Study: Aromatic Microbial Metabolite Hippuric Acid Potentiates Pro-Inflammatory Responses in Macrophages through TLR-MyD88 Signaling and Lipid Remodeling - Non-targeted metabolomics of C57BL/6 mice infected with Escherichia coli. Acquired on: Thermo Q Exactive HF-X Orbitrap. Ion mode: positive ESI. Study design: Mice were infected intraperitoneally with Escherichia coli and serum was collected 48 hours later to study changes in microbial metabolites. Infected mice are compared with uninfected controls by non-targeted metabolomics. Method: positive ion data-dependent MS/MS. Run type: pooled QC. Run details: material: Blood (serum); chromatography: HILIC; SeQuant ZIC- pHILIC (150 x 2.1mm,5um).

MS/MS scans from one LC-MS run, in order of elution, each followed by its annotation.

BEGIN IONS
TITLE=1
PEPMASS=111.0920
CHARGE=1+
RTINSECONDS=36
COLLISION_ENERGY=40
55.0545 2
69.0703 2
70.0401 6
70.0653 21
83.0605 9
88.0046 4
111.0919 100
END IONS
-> Composition C6H11N2+; not identified further. (p = 0.99).
Peak assignments: 55.0545 C4H7+ loss of C2H4N2; 69.0703 C5H9+ loss of CH2N2; 70.0653 C4H8N+ loss of C2H3N; 83.0605 C4H7N2+ loss of C2H4; 111.0919 C6H11N2+ precursor

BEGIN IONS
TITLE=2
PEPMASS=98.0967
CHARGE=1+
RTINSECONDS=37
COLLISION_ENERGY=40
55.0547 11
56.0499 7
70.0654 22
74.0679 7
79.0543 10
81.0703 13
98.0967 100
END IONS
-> Composition C6H12N+; not identified further. (p = 0.99).
Peak assignments: 55.0547 C4H7+ loss of C2H5N; 56.0499 C3H6N+ loss of C3H6; 70.0654 C4H8N+ loss of C2H4; 81.0703 C6H9+ loss of NH3; 98.0967 C6H12N+ precursor

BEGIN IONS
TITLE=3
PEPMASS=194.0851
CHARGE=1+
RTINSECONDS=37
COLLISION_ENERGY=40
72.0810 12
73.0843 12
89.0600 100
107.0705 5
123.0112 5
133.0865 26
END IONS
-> Composition C7H16NO3S+; not identified further. (p = 0.90).
Peak assignments: 72.0810 C4H10N+; 89.0600 C4H9O2+; 107.0705 C4H11O3+ loss of C3H5NS; 123.0112 C3H7O3S+ loss of C4H9N; 133.0865 C6H13O3+ loss of CH3NS

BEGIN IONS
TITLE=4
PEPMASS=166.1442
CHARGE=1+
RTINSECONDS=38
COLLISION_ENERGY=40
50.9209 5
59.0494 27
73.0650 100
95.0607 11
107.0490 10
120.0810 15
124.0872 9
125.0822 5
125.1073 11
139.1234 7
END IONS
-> C7H20NO3+; most likely C7H16O3 as [M+NH4]+. No structure assigned. Class: Organooxygen compounds. (p = 0.91).
Peak assignments: 59.0494 C3H7O+; 73.0650 C4H9O+ loss of C3H11NO2
Possible structures for C7H16O3 [M+NH4]+ (probability): 1-(1-methoxypropan-2-yloxy)propan-2-ol, COCC(C)OCC(C)O 0.09; 1-(2-methoxypropoxy)propan-2-ol, COC(C)COCC(C)O 0.04; 2-(1-methoxypropan-2-yloxy)propan-1-ol, COCC(C)OC(C)CO 0.04; 1-ethoxy-2-(2-methoxyethoxy)ethane, CCOCCOCCOC 0.03; none of these 0.80

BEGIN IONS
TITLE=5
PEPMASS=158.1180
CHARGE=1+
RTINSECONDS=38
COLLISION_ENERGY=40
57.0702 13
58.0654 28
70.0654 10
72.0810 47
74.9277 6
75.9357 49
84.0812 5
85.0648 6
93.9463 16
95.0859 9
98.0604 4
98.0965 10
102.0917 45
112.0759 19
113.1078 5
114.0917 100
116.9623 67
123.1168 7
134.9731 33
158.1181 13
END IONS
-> Composition C8H16NO2+; not identified further. (p = 0.98).
Peak assignments: 57.0702 C4H9+; 58.0654 C3H8N+; 70.0654 C4H8N+ loss of C4H8O2; 72.0810 C4H10N+ loss of C4H6O2; 84.0812 C5H10N+ loss of C3H6O2; 85.0648 C5H9O+ loss of C3H7NO; 95.0859 C7H11+ loss of CH5NO2; 98.0604 C5H8NO+ loss of C3H8O; 98.0965 C6H12N+ loss of C2H4O2; 102.0917 C5H12NO+ loss of C3H4O; 112.0759 C6H10NO+ loss of C2H6O; 114.0917 C6H12NO+ loss of C2H4O; 158.1181 C8H16NO2+ precursor

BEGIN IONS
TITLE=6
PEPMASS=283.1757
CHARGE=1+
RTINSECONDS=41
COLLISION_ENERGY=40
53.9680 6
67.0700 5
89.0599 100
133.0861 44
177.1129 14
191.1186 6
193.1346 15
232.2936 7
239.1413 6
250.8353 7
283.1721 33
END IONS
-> Hexaethylene glycol, OCCOCCOCCOCCOCCOCCO or a close isomer (C12H26O7, [M+H]+). Class: Organooxygen compounds. (p = 0.91).
Peak assignments: 89.0599 C4H9O2+; 133.0861 C6H13O3+; 177.1129 C8H17O4+
Possible structures for C12H26O7 [M+H]+ (probability): Hexaethylene glycol, OCCOCCOCCOCCOCCOCCO 0.46; none of these 0.54

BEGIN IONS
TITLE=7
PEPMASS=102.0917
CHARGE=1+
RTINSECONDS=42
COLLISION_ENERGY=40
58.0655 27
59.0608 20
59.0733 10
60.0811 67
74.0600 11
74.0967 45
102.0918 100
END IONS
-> Composition C5H12NO+; not identified further. (p = 1.00).
Peak assignments: 58.0655 C3H8N+ loss of C2H4O; 60.0811 C3H10N+ loss of C2H2O; 74.0600 C3H8NO+ loss of C2H4; 74.0967 C4H12N+ loss of CO; 102.0918 C5H12NO+ precursor

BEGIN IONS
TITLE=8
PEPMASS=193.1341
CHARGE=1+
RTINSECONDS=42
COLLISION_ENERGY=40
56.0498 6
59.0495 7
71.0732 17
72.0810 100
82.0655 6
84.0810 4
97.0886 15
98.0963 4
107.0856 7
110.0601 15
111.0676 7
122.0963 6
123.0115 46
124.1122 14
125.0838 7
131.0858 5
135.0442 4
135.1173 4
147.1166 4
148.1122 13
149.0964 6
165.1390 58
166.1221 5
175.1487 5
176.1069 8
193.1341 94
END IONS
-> Composition C11H17N2O+; not identified further. (p = 0.94).
Peak assignments: 56.0498 C3H6N+; 59.0495 C3H7O+; 72.0810 C4H10N+; 82.0655 C5H8N+; 84.0810 C5H10N+; 98.0963 C6H12N+ loss of C5H5NO; 107.0856 C8H11+ loss of C3H6N2O; 110.0601 C6H8NO+ loss of C5H9N; 122.0963 C8H12N+ loss of C3H5NO; 124.1122 C8H14N+ loss of C3H3NO; 131.0858 C10H11+ loss of CH6N2O; 135.1173 C10H15+ loss of CH2N2O; 148.1122 C10H14N+ loss of CH3NO; 149.0964 C10H13O+ loss of CH4N2; 165.1390 C10H17N2+ loss of CO; 166.1221 C10H16NO+ loss of HCN; 176.1069 C11H14NO+ loss of NH3; 193.1341 C11H17N2O+ precursor

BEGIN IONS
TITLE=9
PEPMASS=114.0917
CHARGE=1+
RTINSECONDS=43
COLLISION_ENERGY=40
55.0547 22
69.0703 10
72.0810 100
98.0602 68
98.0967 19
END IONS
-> Composition C6H12NO+; not identified further. (p = 1.00).
Peak assignments: 55.0547 C4H7+ loss of C2H5NO; 69.0703 C5H9+ loss of CH3NO; 72.0810 C4H10N+ loss of C2H2O; 98.0602 C5H8NO+ loss of CH4

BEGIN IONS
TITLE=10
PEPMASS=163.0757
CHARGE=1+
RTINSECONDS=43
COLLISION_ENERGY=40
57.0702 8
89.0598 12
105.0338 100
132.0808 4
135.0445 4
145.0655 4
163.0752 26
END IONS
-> Composition C10H11O2+; not identified further. (p = 0.97).
Peak assignments: 105.0338 C7H5O+ loss of C3H6O; 135.0445 C8H7O2+ loss of C2H4; 145.0655 C10H9O+ loss of H2O; 163.0752 C10H11O2+ precursor
Possible structures for C10H10O2 [M+H]+ (probability): 3-methyl-2,4-benzodioxepine, CC1OC=c2ccccc2=CO1 0.24; Benzoylacetone, CC(=O)CC(=O)c1ccccc1 0.18; 1-(7-methoxycyclohepta-1,3,4,6-tetraen-1-yl)ethanone, COC1=CC=C=CC=C1C(C)=O 0.10; Allyl benzoate, C=CCOC(=O)c1ccccc1 0.07; none of these 0.41

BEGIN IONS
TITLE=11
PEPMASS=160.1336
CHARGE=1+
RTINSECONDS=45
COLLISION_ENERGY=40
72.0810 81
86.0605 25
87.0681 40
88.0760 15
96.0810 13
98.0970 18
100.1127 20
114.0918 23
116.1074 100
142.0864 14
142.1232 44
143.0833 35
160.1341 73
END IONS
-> Composition C8H18NO2+; not identified further. (p = 1.00).
Peak assignments: 72.0810 C4H10N+ loss of C4H8O2; 86.0605 C4H8NO+ loss of C4H10O; 88.0760 C4H10NO+ loss of C4H8O; 96.0810 C6H10N+ loss of C2H8O2; 98.0970 C6H12N+ loss of C2H6O2; 100.1127 C6H14N+ loss of C2H4O2; 114.0918 C6H12NO+ loss of C2H6O; 116.1074 C6H14NO+ loss of C2H4O; 142.1232 C8H16NO+ loss of H2O; 160.1341 C8H18NO2+ precursor

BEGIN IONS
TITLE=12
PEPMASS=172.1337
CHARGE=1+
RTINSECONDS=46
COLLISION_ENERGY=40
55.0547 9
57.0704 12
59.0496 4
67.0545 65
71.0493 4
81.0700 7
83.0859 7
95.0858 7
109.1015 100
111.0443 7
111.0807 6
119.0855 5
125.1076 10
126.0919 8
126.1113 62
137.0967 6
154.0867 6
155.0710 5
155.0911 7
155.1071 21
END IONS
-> Composition C9H18NO2+; not identified further. (p = 1.00).
Peak assignments: 55.0547 C4H7+; 57.0704 C4H9+; 59.0496 C3H7O+; 67.0545 C5H7+; 71.0493 C4H7O+; 81.0700 C6H9+ loss of C3H9NO2; 83.0859 C6H11+ loss of C3H7NO2; 95.0858 C7H11+ loss of C2H7NO2; 109.1015 C8H13+ loss of CH5NO2; 111.0807 C7H11O+ loss of C2H7NO; 119.0855 C9H11+ loss of 2 H2O + NH3; 137.0967 C9H13O+ loss of H2O + NH3; 155.1071 C9H15O2+ loss of NH3

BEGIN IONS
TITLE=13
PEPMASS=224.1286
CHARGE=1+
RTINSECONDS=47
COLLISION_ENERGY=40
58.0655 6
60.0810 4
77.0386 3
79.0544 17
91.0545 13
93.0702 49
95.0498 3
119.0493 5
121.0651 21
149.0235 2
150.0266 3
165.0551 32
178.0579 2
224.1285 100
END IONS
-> Composition C12H18NO3+; not identified further. (p = 1.00).
Peak assignments: 58.0655 C3H8N+; 60.0810 C3H10N+; 77.0386 C6H5+; 79.0544 C6H7+; 91.0545 C7H7+; 93.0702 C7H9+; 95.0498 C6H7O+; 119.0493 C8H7O+; 121.0651 C8H9O+; 165.0551 C9H9O3+ loss of C3H9N; 224.1285 C12H18NO3+ precursor
Possible structures for C12H18NO3 [M]+ (probability): tyrosine betaine, C[N+](C)(C)C(Cc1ccc(O)cc1)C(=O)O 0.10; C[N+](C)(C)CC(OC(=O)O)c1ccccc1 (in silico) 0.05; none of these 0.85

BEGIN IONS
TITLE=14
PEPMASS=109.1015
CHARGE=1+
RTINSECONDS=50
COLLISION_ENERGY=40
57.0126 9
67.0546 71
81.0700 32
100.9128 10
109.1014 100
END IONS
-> Composition C8H13+; not identified further. (p = 0.96).
Peak assignments: 67.0546 C5H7+ loss of C3H6; 81.0700 C6H9+ loss of C2H4; 109.1014 C8H13+ precursor

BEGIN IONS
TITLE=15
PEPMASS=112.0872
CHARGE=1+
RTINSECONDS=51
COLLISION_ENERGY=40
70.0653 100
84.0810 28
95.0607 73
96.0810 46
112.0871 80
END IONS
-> Composition C5H10N3+; not identified further. Possibly formed in the source. (p = 1.00).
Peak assignments: 70.0653 C4H8N+ loss of CH2N2; 95.0607 C5H7N2+ loss of NH3; 112.0871 C5H10N3+ precursor

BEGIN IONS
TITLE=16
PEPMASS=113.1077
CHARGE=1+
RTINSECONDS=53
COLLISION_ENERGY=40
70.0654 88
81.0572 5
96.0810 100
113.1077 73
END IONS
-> C6H13N2+; most likely C6H12N2 as [M+H]+. No structure assigned. (p = 0.92).
Peak assignments: 70.0654 C4H8N+ loss of C2H5N; 96.0810 C6H10N+ loss of NH3; 113.1077 C6H13N2+ precursor

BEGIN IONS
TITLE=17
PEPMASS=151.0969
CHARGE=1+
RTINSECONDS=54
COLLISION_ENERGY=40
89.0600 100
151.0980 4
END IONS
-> Composition C6H15O4+; not identified further. Class: Organooxygen compounds. (p = 1.00).
Peak assignments: 89.0600 C4H9O2+ loss of C2H6O2; 151.0980 C6H15O4+ precursor

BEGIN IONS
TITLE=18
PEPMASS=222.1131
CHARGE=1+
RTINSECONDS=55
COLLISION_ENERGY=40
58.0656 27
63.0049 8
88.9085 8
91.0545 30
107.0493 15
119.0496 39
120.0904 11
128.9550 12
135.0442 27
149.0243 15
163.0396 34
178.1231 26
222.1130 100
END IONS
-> Composition C12H16NO3+; not identified further. (p = 1.00).
Peak assignments: 58.0656 C3H8N+; 91.0545 C7H7+; 107.0493 C7H7O+; 119.0496 C8H7O+; 135.0442 C8H7O2+ loss of C4H9NO; 149.0243 C8H5O3+ loss of C4H11N; 163.0396 C9H7O3+ loss of C3H9N; 178.1231 C11H16NO+ loss of CO2; 222.1130 C12H16NO3+ precursor
